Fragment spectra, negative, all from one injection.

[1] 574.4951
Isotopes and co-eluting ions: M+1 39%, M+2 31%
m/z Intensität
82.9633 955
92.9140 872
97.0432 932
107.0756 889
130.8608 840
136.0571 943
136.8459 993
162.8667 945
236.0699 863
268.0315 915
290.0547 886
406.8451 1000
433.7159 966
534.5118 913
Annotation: No annotation. Observed at 8.1 min. Collision energy 35.

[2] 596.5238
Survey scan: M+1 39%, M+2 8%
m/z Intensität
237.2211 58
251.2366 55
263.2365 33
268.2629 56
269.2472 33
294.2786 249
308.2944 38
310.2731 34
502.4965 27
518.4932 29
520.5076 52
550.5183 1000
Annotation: Lipid Cer 35:1;O2 (C35H69NO3, [M+HCOO]-), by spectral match. Observed at 8.1 min. Collision energy 35.
Fragment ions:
- 237.2211: C16H29O-
- 251.2366: C17H31O-
- 263.2365: C18H31O-
- 268.2629: C17H34NO-
- 269.2472: C17H33O2-
- 294.2786: C19H36NO-
- 502.4965: C34H64NO- (C2H6O4 lost)
- 550.5183: C35H68NO3- (CH2O2 lost)

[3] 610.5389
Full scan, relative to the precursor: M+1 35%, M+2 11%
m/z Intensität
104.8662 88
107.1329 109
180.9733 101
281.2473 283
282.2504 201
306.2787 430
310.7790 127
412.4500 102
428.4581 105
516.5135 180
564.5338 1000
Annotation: The ion is C37H72NO5-. Class: Sphingolipids. Confidence 1.00. Observed at 8.2 min. Collision energy 35.
Fragment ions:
- 281.2473: C18H33O2-
- 306.2787: C20H36NO-
- 412.4500: C27H58NO- (C10H14O4 lost)
- 516.5135: C35H66NO- (C2H6O4 lost)
- 564.5338: C36H70NO3- (CH2O2 lost)

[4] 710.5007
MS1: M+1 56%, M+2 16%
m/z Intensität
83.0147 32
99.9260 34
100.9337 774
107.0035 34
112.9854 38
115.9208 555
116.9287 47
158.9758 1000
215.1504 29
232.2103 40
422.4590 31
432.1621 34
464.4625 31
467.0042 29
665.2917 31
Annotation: Not annotated. Observed at 8.2 min. Collision energy 35.

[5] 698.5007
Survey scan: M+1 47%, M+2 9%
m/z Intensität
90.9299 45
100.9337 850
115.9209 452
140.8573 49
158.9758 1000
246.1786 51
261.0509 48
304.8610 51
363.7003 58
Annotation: Unassigned. Observed at 8.2 min. Collision energy 35.

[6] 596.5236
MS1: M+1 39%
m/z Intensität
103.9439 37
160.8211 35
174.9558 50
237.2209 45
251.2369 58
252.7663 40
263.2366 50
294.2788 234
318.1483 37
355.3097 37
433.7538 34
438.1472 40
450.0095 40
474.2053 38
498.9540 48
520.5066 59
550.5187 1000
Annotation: The ion is C36H70NO5-. Confidence 1.00. Observed at 8.2 min. Collision energy 35.
Fragment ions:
- 237.2209: C16H29O-
- 251.2369: C17H31O-
- 263.2366: C18H31O-
- 294.2788: C19H36NO-
- 520.5066: C34H66NO2- (C2H4O3 lost)
- 550.5187: C35H68NO3- (CH2O2 lost)

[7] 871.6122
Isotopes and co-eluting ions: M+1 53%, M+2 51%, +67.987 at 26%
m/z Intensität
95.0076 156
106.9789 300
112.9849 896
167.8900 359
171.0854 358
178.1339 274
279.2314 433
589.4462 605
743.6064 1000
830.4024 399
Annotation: The ion is C45H89N2NaO10P-. This ion alone may not settle the call. Confidence 0.96. Observed at 8.2 min. Collision energy 35.
Fragment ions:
- 112.9849: C2H2NaO4-

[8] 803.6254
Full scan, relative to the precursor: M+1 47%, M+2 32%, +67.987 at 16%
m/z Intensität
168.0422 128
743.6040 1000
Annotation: Lipid SM 38:1;O2 (C43H87N2O6P, [M+HCOO]-); chains and positions are not fixed. Confidence 0.99. Observed at 8.3 min. Collision energy 35.
Fragment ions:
- 168.0422: C4H11NO4P-
- 743.6040: C42H84N2O6P- (C2H4O2 lost)

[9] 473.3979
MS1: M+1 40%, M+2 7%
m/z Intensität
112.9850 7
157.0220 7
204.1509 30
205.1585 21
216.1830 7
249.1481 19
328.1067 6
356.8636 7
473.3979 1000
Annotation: Ion C31H53O3-, likely [M-H]- of C31H54O3; structure open. Class: Benzene and substituted derivatives. Confidence 0.93. Observed at 8.3 min. Collision energy 35.
Fragment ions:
- 205.1585: C14H21O-
- 249.1481: C15H21O3-
- 473.3979: precursor
Ranked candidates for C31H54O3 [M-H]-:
- hexadecyl 3,5-ditert-butyl-4-hydroxybenzoate, CCCCCCCCCCCCCCCCOC(=O)c1cc(C(C)(C)C)c(O)c(C(C)(C)C)c1: 0.31
- other: 0.69

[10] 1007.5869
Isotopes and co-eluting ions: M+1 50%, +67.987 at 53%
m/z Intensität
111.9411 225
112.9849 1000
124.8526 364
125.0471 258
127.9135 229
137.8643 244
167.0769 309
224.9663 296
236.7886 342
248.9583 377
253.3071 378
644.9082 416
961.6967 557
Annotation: Unassigned. Observed at 8.3 min. Collision energy 35.

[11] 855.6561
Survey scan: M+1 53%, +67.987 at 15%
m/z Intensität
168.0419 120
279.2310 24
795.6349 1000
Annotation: Ion C48H92N2O8P-, likely [M+HCOO]- of C47H91N2O6P; structure open. Class: Sphingolipids. Confidence 0.99. Observed at 8.3 min. Collision energy 35.
Fragment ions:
- 168.0419: C4H11NO4P-
- 795.6349: C46H88N2O6P- (C2H4O2 lost)

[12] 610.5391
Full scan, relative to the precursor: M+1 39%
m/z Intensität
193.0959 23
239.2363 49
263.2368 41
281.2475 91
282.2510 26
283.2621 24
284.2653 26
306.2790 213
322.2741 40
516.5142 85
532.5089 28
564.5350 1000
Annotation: The ion is C37H72NO5-. Confidence 1.00. Observed at 8.3 min. Collision energy 35.
Fragment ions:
- 239.2363: C16H31O-
- 263.2368: C18H31O-
- 281.2475: C18H33O2-
- 306.2790: C20H36NO-
- 322.2741: C20H36NO2-
- 516.5142: C35H66NO- (C2H6O4 lost)
- 564.5350: C36H70NO3- (CH2O2 lost)

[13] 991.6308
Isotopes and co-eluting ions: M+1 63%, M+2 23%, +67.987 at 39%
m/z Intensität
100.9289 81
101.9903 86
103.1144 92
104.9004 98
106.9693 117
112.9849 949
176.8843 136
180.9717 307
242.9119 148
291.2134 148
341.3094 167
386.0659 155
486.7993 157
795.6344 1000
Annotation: Unknown. Observed at 8.3 min. Collision energy 35.

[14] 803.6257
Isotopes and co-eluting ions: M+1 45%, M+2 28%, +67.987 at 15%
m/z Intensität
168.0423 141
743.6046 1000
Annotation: Lipid SM 38:1;O2 (C43H87N2O6P, [M+HCOO]-); chains and positions are not fixed. Confidence 0.99. Observed at 8.4 min. Collision energy 35.
Fragment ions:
- 168.0423: C4H11NO4P-
- 743.6046: C42H84N2O6P- (C2H4O2 lost)

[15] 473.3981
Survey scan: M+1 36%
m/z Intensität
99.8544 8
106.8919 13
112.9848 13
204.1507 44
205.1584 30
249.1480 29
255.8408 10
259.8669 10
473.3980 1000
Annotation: Ion C31H53O3-, likely [M-H]- of C31H54O3; structure open. Confidence 0.94. Observed at 8.4 min. Collision energy 35.
Fragment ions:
- 205.1584: C14H21O-
- 249.1480: C15H21O3-
- 473.3980: precursor
Ranked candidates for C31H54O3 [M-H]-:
- hexadecyl 3,5-ditert-butyl-4-hydroxybenzoate, CCCCCCCCCCCCCCCCOC(=O)c1cc(C(C)(C)C)c(O)c(C(C)(C)C)c1: 0.31
- other: 0.69

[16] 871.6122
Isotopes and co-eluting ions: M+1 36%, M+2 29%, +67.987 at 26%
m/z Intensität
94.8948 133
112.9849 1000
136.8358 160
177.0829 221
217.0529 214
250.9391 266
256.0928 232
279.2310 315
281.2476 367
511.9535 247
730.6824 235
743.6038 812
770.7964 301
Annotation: The ion is C45H89N2NaO10P-. This ion alone may not settle the call. Confidence 0.97. Observed at 8.4 min. Collision energy 35.
Fragment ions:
- 112.9849: C2H2NaO4-

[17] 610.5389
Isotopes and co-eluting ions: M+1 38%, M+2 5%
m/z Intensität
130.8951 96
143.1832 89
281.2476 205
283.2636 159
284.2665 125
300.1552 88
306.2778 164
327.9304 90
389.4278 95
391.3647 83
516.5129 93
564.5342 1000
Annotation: The ion is C37H72NO5-. Confidence 1.00. Observed at 8.4 min. Collision energy 35.
Fragment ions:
- 281.2476: C18H33O2-
- 283.2636: C18H35O2-
- 306.2778: C20H36NO-
- 516.5129: C35H66NO- (C2H6O4 lost)
- 564.5342: C36H70NO3- (CH2O2 lost)

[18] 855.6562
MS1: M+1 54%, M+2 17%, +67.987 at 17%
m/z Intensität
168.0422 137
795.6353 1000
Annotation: Ion C48H92N2O8P-, likely [M+HCOO]- of C47H91N2O6P; structure open. Class: Sphingolipids. Confidence 0.99. Observed at 8.4 min. Collision energy 35.
Fragment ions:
- 168.0422: C4H11NO4P-
- 795.6353: C46H88N2O6P- (C2H4O2 lost)

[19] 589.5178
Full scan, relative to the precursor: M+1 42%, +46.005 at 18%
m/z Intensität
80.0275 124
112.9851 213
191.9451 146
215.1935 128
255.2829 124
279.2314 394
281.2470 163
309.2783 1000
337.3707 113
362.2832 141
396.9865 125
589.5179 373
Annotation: The ion is C38H69O4-. Confidence 0.97. Observed at 8.4 min. Collision energy 35.
Fragment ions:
- 279.2314: C18H31O2-
- 281.2470: C18H33O2-
- 309.2783: C20H37O2-
- 589.5179: precursor

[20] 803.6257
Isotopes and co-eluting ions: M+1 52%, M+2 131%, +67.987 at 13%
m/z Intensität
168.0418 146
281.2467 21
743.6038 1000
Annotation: Level 3: SM 38:1;O2 | C43H87N2O6P | [M+HCOO]-. Observed at 8.4 min. Collision energy 35.
Fragment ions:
- 168.0418: C4H11NO4P-
- 743.6038: C42H84N2O6P- (C2H4O2 lost)

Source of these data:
Species: Homo sapiens
Acquired on: Obitrap ID-X Tribrid
Run details: time: 872 days post-mortem; decomposition stage: Skeletonised; material: tibial bone; method: HILIC, negative ESI, metabolomics; clinical group: deceased body donor
Project: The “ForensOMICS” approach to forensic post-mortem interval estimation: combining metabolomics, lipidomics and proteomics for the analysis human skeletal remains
